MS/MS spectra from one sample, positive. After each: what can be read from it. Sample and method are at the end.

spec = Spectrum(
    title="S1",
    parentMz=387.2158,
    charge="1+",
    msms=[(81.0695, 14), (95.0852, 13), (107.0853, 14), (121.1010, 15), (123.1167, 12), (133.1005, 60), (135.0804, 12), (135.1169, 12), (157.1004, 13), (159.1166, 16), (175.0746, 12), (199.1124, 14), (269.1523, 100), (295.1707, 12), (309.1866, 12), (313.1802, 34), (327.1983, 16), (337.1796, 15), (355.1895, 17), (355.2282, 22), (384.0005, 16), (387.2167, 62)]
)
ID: The ion is C23H31O5+. Elutes at 10.0 min.
Assigned peaks: 387.2167: C23H31O5+ (precursor) | 355.1895: C22H27O4+ (loss of CH4O) | 269.1523: C18H21O2+ | 175.0746: C11H11O2+ | 159.1166: C12H15+ | 157.1004: C12H13+ | 135.1169: C10H15+ | 135.0804: C9H11O+ | 133.1005: C10H13+ | 123.1167: C9H15+ | 121.1010: C9H13+ | 107.0853: C8H11+ | 95.0852: C7H11+ | 81.0695: C6H9+

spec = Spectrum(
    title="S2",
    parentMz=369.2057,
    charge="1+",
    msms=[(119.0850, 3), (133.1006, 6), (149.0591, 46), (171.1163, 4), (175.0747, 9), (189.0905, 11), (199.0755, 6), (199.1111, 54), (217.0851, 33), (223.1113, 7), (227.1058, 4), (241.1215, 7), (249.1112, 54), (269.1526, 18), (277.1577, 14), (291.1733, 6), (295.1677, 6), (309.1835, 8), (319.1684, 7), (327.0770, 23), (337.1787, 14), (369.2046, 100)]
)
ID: The ion is C23H29O4+. Elutes at 10.1 min.
Assigned peaks: 369.2046: C23H29O4+ (precursor) | 337.1787: C22H25O3+ (loss of CH4O) | 319.1684: C22H23O2+ (loss of CH6O2) | 309.1835: C21H25O2+ (loss of C2H4O2) | 295.1677: C20H23O2+ (loss of C3H6O2) | 291.1733: C21H23O+ (loss of C2H6O3) | 277.1577: C20H21O+ (loss of C3H8O3) | 269.1526: C18H21O2+ | 249.1112: C14H17O4+ | 241.1215: C16H17O2+ | 227.1058: C15H15O2+ | 223.1113: C16H15O+ | 217.0851: C13H13O3+ | 199.1111: C14H15O+ | 189.0905: C12H13O2+ | 175.0747: C11H11O2+ | 171.1163: C13H15+ | 149.0591: C9H9O2+ | 133.1006: C10H13+ | 119.0850: C9H11+

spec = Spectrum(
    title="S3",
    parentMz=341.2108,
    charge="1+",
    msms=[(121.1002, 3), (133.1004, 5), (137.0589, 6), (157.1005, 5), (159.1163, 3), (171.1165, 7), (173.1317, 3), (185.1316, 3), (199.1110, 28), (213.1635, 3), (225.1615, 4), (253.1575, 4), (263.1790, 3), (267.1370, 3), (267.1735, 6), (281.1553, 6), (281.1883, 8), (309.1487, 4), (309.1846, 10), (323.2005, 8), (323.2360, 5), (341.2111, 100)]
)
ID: The ion is C22H29O3+. Elutes at 10.1 min.
Assigned peaks: 341.2111: C22H29O3+ (precursor) | 281.1883: C20H25O+ (loss of C2H4O2) | 267.1735: C19H23O+ (loss of C3H6O2) | 267.1370: C18H19O2+ (loss of C4H10O) | 263.1790: C20H23+ (loss of C2H6O3) | 253.1575: C18H21O+ (loss of C4H8O2) | 213.1635: C16H21+ | 199.1110: C14H15O+ | 185.1316: C14H17+ | 173.1317: C13H17+ | 171.1165: C13H15+ | 159.1163: C12H15+ | 157.1005: C12H13+ | 137.0589: C8H9O2+ | 133.1004: C10H13+ | 121.1002: C9H13+

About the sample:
Source given for the study: environmental samples
Mass spectrometer: LTQ Orbitrap Elite
Sample: setting: coastal pier, diel sampling; method: positive mode DDA LC-MS/MS, LTQ Orbitrap Elite; material: seawater dissolved organic matter; extract: PPL solid-phase extraction
Data set: Scripps Diel Pier Study 2022 DOM Positive Mode
Tags: DOM, Non-targeted LC-MS/MS, marine, diel
